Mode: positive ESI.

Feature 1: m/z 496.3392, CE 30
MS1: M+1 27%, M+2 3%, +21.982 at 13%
86.097 : 4.71% "C5H12N+"
184.073 : 100.00% "C5H15NO4P+"
Annotation: Composition C24H51NO7P+; not identified further. Confidence 0.99. RT = 11.9 min

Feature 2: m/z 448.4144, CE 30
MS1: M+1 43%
69.070 : 0.88% "C5H9+"
81.070 : 0.88% "C6H9+"
97.101 : 1.03% "C7H13+"
109.102 : 1.13% "C8H13+"
136.864 : 0.85%
184.073 : 1.14%
394.870 : 0.86%
430.403 : 6.28% "C29H52NO+ (H2O lost)"
436.659 : 0.96%
448.415 : 100.00% "C29H54NO2+ (precursor)"
Annotation: Composition C29H54NO2+; not identified further. Confidence 0.93. RT = 11.9 min.
Chance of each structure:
benzyl-hexadecyl-bis(2-hydroxypropyl)azanium, CCCCCCCCCCCCCCCC[N+](Cc1ccccc1)(CC(C)O)CC(C)O as [M]+ 0.16
CCNC1CC2C3CCC(C(C)CCCC(C)C)C3(C)CCC2C2(C)CCC(O)CC12O as [M+H]+ 0.09
CC(CCCC(O)C[N+](C)(C)C)C1CCC2C3CCC4CC(O)CCC4(C)C3CCC12C as [M]+ 0.09
CCCCC(C)CC(O)C=CC1C(O)CC2C=C(CCCCCN(C(C)C)C(C)C)CC21 as [M+H]+ 0.04
CCC1(CCC(C)C2CCC3C4CCC5CC(O)CCC5(C)C4CCC23C)OC1(C)C as [M+NH4]+ 0.03
something else 0.59

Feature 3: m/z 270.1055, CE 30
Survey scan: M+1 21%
149.029 : 0.96%
178.056 : 1.71% "C9H10N2S+•"
184.099 : 6.40% "C12H12N2+•"
185.107 : 2.96% "C12H13N2+ (C3H3NS lost)"
225.085 : 1.41%
227.063 : 1.07% "C13H11N2S+ (C2H5N lost)"
240.072 : 2.41% "C14H12N2S+•"
255.082 : 12.23% "C14H13N3S+•"
256.085 : 1.02%
270.106 : 100.00% "C15H16N3S+ (precursor)"
Annotation: Ion formula probably C15H16N3S+. Confidence 0.72. RT = 12.0 min

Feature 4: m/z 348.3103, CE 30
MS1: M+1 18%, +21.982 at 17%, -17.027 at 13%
88.076 : 3.28% "C4H10NO+"
102.092 : 2.72%
136.062 : 2.80%
256.263 : 73.05% "C16H34NO+ (C3H8O3 lost)"
257.267 : 7.39%
330.300 : 4.17% "C19H40NO3+ (H2O lost)"
348.310 : 100.00% "C19H42NO4+ (precursor)"
Annotation: Composition C19H42NO4+; not identified further. Confidence 0.97. RT = 12.0 min.
Chance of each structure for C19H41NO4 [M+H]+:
CCCCCCCCCCCCN(CCO)CCOCC(O)CO (in silico) 0.13
something else 0.87

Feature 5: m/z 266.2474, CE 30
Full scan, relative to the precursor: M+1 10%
81.071 : 3.99%
95.086 : 7.81% "C7H11+"
131.086 : 3.72%
135.117 : 3.02%
183.092 : 4.17%
210.185 : 100.00% "C13H24NO+ (C4H8 lost)"
211.189 : 10.06%
266.248 : 46.66% "C17H32NO+ (precursor)"
Annotation: Composition C17H32NO+; not identified further. Confidence 0.95. RT = 12.0 min

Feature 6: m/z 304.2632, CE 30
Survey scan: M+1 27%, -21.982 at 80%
86.097 : 14.48% "C5H12N+"
219.174 : 100.00% "C15H23O+ (C5H11N lost)"
220.178 : 9.06%
286.274 : 15.76%
Annotation: Ion C20H34NO+, likely [M+H]+ of C20H33NO; structure open. Confidence 0.98. RT = 12.0 min.
Chance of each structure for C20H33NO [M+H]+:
2,6-ditert-butyl-4-(piperidin-1-ylmethyl)phenol, CC(C)(C)c1cc(CN2CCCCC2)cc(C(C)(C)C)c1O 0.30
2,4-ditert-butyl-6-(piperidin-1-ylmethyl)phenol, CC(C)(C)c1cc(CN2CCCCC2)c(O)c(C(C)(C)C)c1 0.09
CC(C)(C)CC(C)(C)c1ccc(O)c(CN2CCCCC2)c1 0.04
something else 0.57

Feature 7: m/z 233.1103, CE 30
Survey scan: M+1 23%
83.086 : 4.27% "C6H11+"
151.032 : 48.63% "C7H7N2S+ (C6H10 lost)"
159.117 : 2.42% "C12H15+ (CH2N2S lost)"
174.128 : 7.85% "C12H16N+ (CHNS lost)"
193.049 : 2.93%
233.111 : 100.00% "C13H17N2S+ (precursor)"
Annotation: Ion C13H17N2S+, likely [M+H]+ of C13H16N2S; structure open. Confidence 0.97. RT = 12.1 min.
Chance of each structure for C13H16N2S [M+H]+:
N-Cyclohexyl-1,3-benzothiazol-2-amine, c1ccc2sc(NC3CCCCC3)nc2c1 0.30
something else 0.70

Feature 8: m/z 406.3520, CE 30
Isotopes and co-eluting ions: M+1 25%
89.060 : 1.04%
114.091 : 1.88% "C6H12NO+"
132.102 : 1.23% "C6H14NO2+"
176.128 : 11.72% "C8H18NO3+"
238.165 : 6.51% "C10H24NO5+"
256.263 : 2.52% "C16H34NO+"
300.292 : 2.60%
318.300 : 3.37% "C18H40NO3+ (C4H8O2 lost)"
362.327 : 1.75% "C20H44NO4+ (C2H4O lost)"
406.353 : 100.00% "C22H48NO5+ (precursor)"
Annotation: Composition C22H48NO5+; not identified further. Class: Organonitrogen compounds. Confidence 0.99. RT = 12.1 min

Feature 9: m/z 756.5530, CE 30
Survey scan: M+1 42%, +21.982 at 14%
86.097 : 5.22% "C5H12N+"
184.073 : 100.00% "C5H15NO4P+"
Annotation: [M+H]+ of PC 34:3, C42H78NO8P (rule-based lipid annotation). RT = 12.2 min

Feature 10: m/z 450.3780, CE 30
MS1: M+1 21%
50.043 : 3.85%
89.060 : 3.67%
114.092 : 1.84% "C6H12NO+"
176.128 : 7.50% "C8H18NO3+"
220.154 : 3.94% "C10H22NO4+"
256.263 : 2.50% "C16H34NO+"
282.191 : 4.51% "C12H28NO6+"
300.289 : 2.06% "C18H38NO2+"
362.326 : 1.54% "C20H44NO4+ (C4H8O2 lost)"
450.379 : 100.00% "C24H52NO6+ (precursor)"
Annotation: Composition C24H52NO6+; not identified further. Class: Organonitrogen compounds. Confidence 0.97. RT = 12.2 min

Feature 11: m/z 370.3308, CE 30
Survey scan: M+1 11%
334.309 : 3.91%
352.321 : 100.00% "C22H42NO2+ (H2O lost)"
353.325 : 12.13%
Annotation: Composition C22H44NO3+; not identified further. Confidence 0.99. RT = 12.2 min

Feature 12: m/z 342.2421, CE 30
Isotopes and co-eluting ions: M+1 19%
85.029 : 6.49% "C4H5O2+"
133.065 : 29.52% "C9H9O+"
228.125 : 6.87%
229.130 : 3.09%
241.122 : 100.00% "C16H17O2+"
242.127 : 7.84%
297.184 : 47.58% "C20H25O2+ (C2H7N lost)"
298.189 : 5.53%
301.141 : 5.12%
342.243 : 4.38% "C22H32NO2+ (precursor)"
Annotation: Level 4: C22H32NO2+. RT = 12.3 min

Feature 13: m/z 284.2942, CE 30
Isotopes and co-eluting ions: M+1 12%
57.071 : 1.25% "C4H9+"
71.086 : 1.10% "C5H11+"
95.086 : 0.71% "C7H11+"
244.263 : 3.89% "C15H34NO+ (C3H4 lost)"
284.295 : 100.00% "C18H38NO+ (precursor)"
Annotation: Composition C18H38NO+; not identified further. May be an in-source fragment. Confidence 0.99. RT = 12.4 min

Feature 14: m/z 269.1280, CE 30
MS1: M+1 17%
136.062 : 22.41%
184.099 : 13.75% "C12H12N2+•"
196.112 : 18.86% "C14H14N+ (C2H3NO2 lost)"
213.139 : 14.95% "C14H17N2+ (C2O2 lost)"
224.107 : 100.00% "C15H14NO+ (CH3NO lost)"
226.110 : 80.86% "C14H14N2O+•"
237.078 : 15.91% "C15H11NO2+•"
241.133 : 71.19% "C15H17N2O+ (CO lost)"
254.105 : 17.94% "C15H14N2O2+•"
269.128 : 90.62% "C16H17N2O2+ (precursor)"
Annotation: Ion C16H17N2O2+, likely [M+H]+ of C16H16N2O2; structure open. Confidence 0.84. RT = 12.4 min

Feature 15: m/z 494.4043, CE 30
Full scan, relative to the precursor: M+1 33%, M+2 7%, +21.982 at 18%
54.935 : 3.97%
89.060 : 2.91%
300.289 : 17.16% "C18H38NO2+"
344.316 : 68.90% "C20H42NO3+"
345.319 : 6.90%
388.342 : 47.00% "C22H46NO4+"
389.345 : 5.07%
432.368 : 5.91% "C24H50NO5+ (C2H6O2 lost)"
494.405 : 100.00% "C26H56NO7+ (precursor)"
Annotation: Ion C26H56NO7+, likely [M+H]+ of C26H55NO7; structure open. Confidence 0.95. RT = 12.4 min.
Chance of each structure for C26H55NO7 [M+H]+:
CCCCCCCCCCCCN(CCOCCOCCO)CCOCCOCCOCCO (in silico) 0.22
something else 0.78

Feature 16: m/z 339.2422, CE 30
197.107 : 8.13% "C13H13N2+"
211.123 : 12.46% "C14H15N2+"
225.138 : 3.98%
227.117 : 13.55% "C14H15N2O+"
240.125 : 8.12%
241.133 : 100.00% "C15H17N2O+ (C7H14 lost)"
255.149 : 26.68% "C16H19N2O+ (C6H12 lost)"
283.169 : 6.21%
309.232 : 31.57% "C21H29N2+ (CH2O lost)"
339.243 : 40.84% "C22H31N2O+ (precursor)"
Annotation: Composition C22H31N2O+; not identified further. Confidence 0.98. RT = 12.4 min

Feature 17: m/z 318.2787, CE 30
60.045 : 3.38%
100.112 : 13.43% "C6H14N+"
219.174 : 100.00% "C15H23O+ (C6H13N lost)"
220.178 : 9.06%
256.263 : 37.11%
257.267 : 3.24%
300.289 : 4.04%
Annotation: Composition C21H36NO+; not identified further. Confidence 1.00. RT = 12.4 min

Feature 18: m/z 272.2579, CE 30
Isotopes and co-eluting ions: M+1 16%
86.060 : 3.49%
100.076 : 7.06% "C5H10NO+"
254.248 : 100.00% "C16H32NO+ (H2O lost)"
255.251 : 10.06%
272.258 : 33.45% "C16H34NO2+ (precursor)"
Annotation: Composition C16H34NO2+; not identified further. Confidence 1.00. RT = 12.4 min

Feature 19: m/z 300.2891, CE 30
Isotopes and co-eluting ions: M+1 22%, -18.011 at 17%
57.071 : 1.21% "C4H9+"
69.071 : 1.23% "C5H9+"
71.086 : 1.29% "C5H11+"
109.102 : 0.72% "C8H13+"
114.092 : 1.32% "C6H12NO+"
132.102 : 5.69% "C6H14NO2+"
232.101 : 0.62%
272.294 : 1.32% "C17H38NO+ (CO lost)"
282.279 : 1.37% "C18H36NO+ (H2O lost)"
300.289 : 100.00% "C18H38NO2+ (precursor)"
Annotation: Composition C18H38NO2+; not identified further. Confidence 1.00. RT = 12.5 min

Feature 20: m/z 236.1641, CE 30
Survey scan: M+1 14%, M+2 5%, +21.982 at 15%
57.071 : 25.61% "C4H9+"
71.086 : 24.13% "C5H11+"
96.045 : 7.24% "C5H6NO+"
124.039 : 55.81% "C6H6NO2+"
131.086 : 20.72% "C10H11+"
143.975 : 2.54%
172.977 : 11.37%
190.988 : 8.29%
208.169 : 8.59% "C13H22NO+ (CO lost)"
236.164 : 100.00% "C14H22NO2+ (precursor)"
Annotation: Composition C14H22NO2+; not identified further. Confidence 0.98. RT = 12.5 min

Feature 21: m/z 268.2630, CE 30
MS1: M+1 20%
58.066 : 34.33% "C3H8N+"
59.074 : 7.64%
60.081 : 3.80% "C3H10N+"
81.070 : 2.50% "C6H9+"
83.086 : 1.24%
93.071 : 1.81% "C7H9+"
95.086 : 2.43% "C7H11+"
136.062 : 22.63%
185.107 : 1.18%
268.263 : 100.00% "C17H34NO+ (precursor)"
Annotation: Composition C17H34NO+; not identified further. Confidence 0.98. RT = 12.5 min

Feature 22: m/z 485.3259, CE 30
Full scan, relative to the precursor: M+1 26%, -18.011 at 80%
81.070 : 39.99% "C6H9+"
99.081 : 100.00% "C6H11O+"
109.101 : 16.58% "C8H13+"
115.076 : 14.95% "C6H11O2+"
127.112 : 63.87% "C8H15O+"
187.148 : 12.17% "C14H19+"
297.221 : 11.40% "C21H29O+"
313.273 : 32.76% "C19H37O3+"
327.195 : 14.14% "C21H27O3+"
345.206 : 17.70% "C21H29O4+"
Annotation: Composition C30H45O5+; not identified further. Confidence 1.00. RT = 12.5 min

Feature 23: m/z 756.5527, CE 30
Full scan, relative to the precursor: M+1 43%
86.097 : 5.52% "C5H12N+"
184.073 : 100.00% "C5H15NO4P+"
Annotation: PC 34:3, C42H78NO8P, [M+H]+; phosphatidylcholine by its class-specific fragments. RT = 12.5 min

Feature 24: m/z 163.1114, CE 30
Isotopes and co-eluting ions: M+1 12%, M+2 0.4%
107.049 : 100.00% "C7H7O+ (C4H8 lost)"
108.053 : 4.72%
135.080 : 75.39% "C9H11O+ (C2H4 lost)"
136.084 : 4.42%
163.112 : 52.78% "C11H15O+ (precursor)"
Annotation: Composition C11H15O+; not identified further. Confidence 1.00. RT = 12.6 min.
Chance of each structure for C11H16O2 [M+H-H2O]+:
1-(4-ethoxyphenyl)propan-1-ol, CCOc1ccc(C(O)CC)cc1 0.18
something else 0.82

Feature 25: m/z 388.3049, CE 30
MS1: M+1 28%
60.082 : 14.48% "C3H10N+"
85.029 : 100.00% "C4H5O2+"
103.039 : 4.86% "C4H7O3+"
144.102 : 3.55%
145.049 : 16.47% "C6H9O4+"
311.222 : 3.35%
388.305 : 39.55% "C21H42NO5+ (precursor)"
Annotation: Fragments are those of a acylcarnitine. Mass fits CAR 14:0;O, C21H41NO5, as [M+H]+. RT = 12.6 min

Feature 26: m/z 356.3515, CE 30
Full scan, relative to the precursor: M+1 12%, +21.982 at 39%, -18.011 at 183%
57.071 : 40.41% "C4H9+"
69.071 : 44.48% "C5H9+"
71.086 : 27.93% "C5H11+"
83.086 : 55.66% "C6H11+"
85.029 : 100.00% "C4H5O2+"
95.086 : 35.21% "C7H11+"
97.102 : 53.27% "C7H13+"
111.117 : 29.27% "C8H15+"
309.901 : 47.27%
338.341 : 29.03% "C22H44NO+ (H2O lost)"
Annotation: Composition C22H46NO2+; not identified further. Confidence 0.99. RT = 12.6 min

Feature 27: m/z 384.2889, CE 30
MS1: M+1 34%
283.169 : 100.00% "C19H23O2+"
284.172 : 10.65%
339.231 : 26.10% "C23H31O2+ (C2H7N lost)"
340.235 : 3.73%
Annotation: Composition C25H38NO2+; not identified further. Class: Benzene and substituted derivatives. Confidence 0.97. RT = 12.6 min

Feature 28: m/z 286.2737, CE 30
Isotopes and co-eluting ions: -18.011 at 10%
57.071 : 4.36% "C4H9+"
86.060 : 17.98% "C4H8NO+"
100.076 : 11.30% "C5H10NO+"
104.071 : 5.68% "C4H10NO2+"
183.029 : 7.46%
244.263 : 20.97% "C15H34NO+ (C2H2O lost)"
245.266 : 6.81%
268.263 : 100.00% "C17H34NO+ (H2O lost)"
269.266 : 11.22%
286.274 : 45.53% "C17H36NO2+ (precursor)"
Annotation: Ion C17H36NO2+, likely [M+H]+ of C17H35NO2; structure open. Confidence 0.87. RT = 12.6 min

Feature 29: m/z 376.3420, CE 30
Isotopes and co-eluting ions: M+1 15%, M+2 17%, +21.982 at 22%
270.279 : 10.76% "C17H36NO+"
314.305 : 45.46% "C19H40NO2+ (C2H6O2 lost)"
315.309 : 5.67%
335.167 : 3.30%
376.342 : 100.00% "C21H46NO4+ (precursor)"
Annotation: Composition C21H46NO4+; not identified further. Confidence 0.99. RT = 12.7 min

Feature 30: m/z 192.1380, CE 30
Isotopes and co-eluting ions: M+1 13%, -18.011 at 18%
100.076 : 5.45% "C5H10NO+ (C7H8 lost)"
119.049 : 81.98% "C8H7O+ (C4H11N lost)"
120.052 : 3.76%
146.974 : 5.83%
149.023 : 6.71%
150.027 : 21.20%
151.028 : 5.17%
169.990 : 11.09%
175.148 : 9.45%
192.138 : 100.00% "C12H18NO+ (precursor)"
Annotation: Composition C12H18NO+; not identified further. Confidence 1.00. RT = 12.7 min

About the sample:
Species: Mus musculus
MS platform: Thermo Q Exactive Orbitrap
This injection: method: positive mode; material: kidney; time: day 21 after surgery; strain: C57BL/6; treatment: unilateral ischemia-reperfusion (UIR); surgery: UIR
Study: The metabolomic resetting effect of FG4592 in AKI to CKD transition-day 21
